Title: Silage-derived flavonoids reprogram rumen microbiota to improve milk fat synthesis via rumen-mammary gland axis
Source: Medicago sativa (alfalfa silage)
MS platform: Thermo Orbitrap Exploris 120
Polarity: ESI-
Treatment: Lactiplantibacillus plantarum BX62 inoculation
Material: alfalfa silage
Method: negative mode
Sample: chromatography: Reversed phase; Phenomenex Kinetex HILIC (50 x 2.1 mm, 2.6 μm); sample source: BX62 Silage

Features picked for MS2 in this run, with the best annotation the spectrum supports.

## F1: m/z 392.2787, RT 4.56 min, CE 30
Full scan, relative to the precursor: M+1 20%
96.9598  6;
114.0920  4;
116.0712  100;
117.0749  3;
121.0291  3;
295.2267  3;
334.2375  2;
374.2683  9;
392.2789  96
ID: C23H38NO4-; most likely C23H39NO4 as [M-H]-. No structure assigned. Class: Carboxylic acids and derivatives.
Annotated peaks: 114.0920 C6H12NO-; 116.0712 C5H10NO2-; 374.2683 C23H36NO3- loss of H2O; 392.2789 precursor

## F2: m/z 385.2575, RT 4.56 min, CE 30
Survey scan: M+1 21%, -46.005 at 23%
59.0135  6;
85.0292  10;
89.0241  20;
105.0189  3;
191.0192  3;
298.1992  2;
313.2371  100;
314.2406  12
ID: Ion formula C21H37O6-; adduct and structure open.
Annotated peaks: 59.0135 C2H3O2-; 85.0292 C4H5O2-; 89.0241 C3H5O3-; 313.2371 C18H33O4- loss of C3H4O2

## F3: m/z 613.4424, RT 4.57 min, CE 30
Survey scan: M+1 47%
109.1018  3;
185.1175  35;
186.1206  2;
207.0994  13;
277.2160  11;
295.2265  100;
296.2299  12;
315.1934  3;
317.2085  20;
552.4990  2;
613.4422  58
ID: Ion formula C36H62NaO6-; adduct and structure open. This ion alone may not settle the call.
Annotated peaks: 185.1175 C10H17O3-; 207.0994 C10H16NaO3-; 277.2160 C18H29O2-; 295.2265 C18H31O3-; 317.2085 C18H30NaO3-; 613.4422 precursor

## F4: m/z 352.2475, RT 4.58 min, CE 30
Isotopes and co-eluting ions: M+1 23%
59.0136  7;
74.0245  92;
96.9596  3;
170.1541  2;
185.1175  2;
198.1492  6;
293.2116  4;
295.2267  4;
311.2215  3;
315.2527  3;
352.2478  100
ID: Best formula C20H35NO4 as [M-H]-; not identified further.
Annotated peaks: 59.0136 C2H3O2-; 74.0245 C2H4NO2-; 198.1492 C11H20NO2-; 293.2116 C18H29O3- loss of C2H5NO; 295.2267 C18H31O3- loss of C2H3NO; 352.2478 precursor

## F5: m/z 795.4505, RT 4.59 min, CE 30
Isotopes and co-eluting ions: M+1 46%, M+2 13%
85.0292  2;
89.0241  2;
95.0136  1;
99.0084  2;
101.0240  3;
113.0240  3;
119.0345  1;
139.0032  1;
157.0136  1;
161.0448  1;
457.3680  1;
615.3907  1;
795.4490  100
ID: Ion formula C42H67O14-; adduct and structure open. Class: Prenol lipids.
Annotated peaks: 85.0292 C4H5O2-; 89.0241 C3H5O3-; 95.0136 C5H3O2-; 99.0084 C4H3O3-; 101.0240 C4H5O3-; 113.0240 C5H5O3-; 119.0345 C4H7O4-; 157.0136 C6H5O5-; 161.0448 C6H9O5-; 457.3680 C30H49O3-; 795.4490 precursor

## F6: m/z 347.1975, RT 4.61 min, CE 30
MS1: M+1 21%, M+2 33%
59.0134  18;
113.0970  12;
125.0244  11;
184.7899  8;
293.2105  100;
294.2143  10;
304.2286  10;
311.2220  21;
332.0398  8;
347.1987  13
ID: C18H32ClO4-; most likely C18H32O4 as [M+Cl]-. No structure assigned.
Annotated peaks: 59.0134 C2H3O2-; 113.0970 C7H13O-; 125.0244 C6H5O3-; 293.2105 C18H29O3- loss of H3ClO; 311.2220 C18H31O4- loss of HCl; 347.1987 precursor

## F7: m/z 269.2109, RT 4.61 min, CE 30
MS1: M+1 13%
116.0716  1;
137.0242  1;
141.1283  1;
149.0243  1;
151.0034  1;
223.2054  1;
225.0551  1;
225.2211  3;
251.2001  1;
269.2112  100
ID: Ion formula C16H29O3-; adduct and structure open.
Annotated peaks: 141.1283 C9H17O-; 223.2054 C15H27O- loss of CH2O2; 225.2211 C15H29O- loss of CO2; 251.2001 C16H27O2- loss of H2O; 269.2112 precursor

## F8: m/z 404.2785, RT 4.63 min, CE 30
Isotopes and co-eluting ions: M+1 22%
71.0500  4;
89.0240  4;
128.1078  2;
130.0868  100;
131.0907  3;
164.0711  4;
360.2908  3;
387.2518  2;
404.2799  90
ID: Ion formula probably C24H38NO4-. Class: Carboxylic acids and derivatives.
Annotated peaks: 71.0500 C4H7O-; 130.0868 C6H12NO2-; 404.2799 precursor
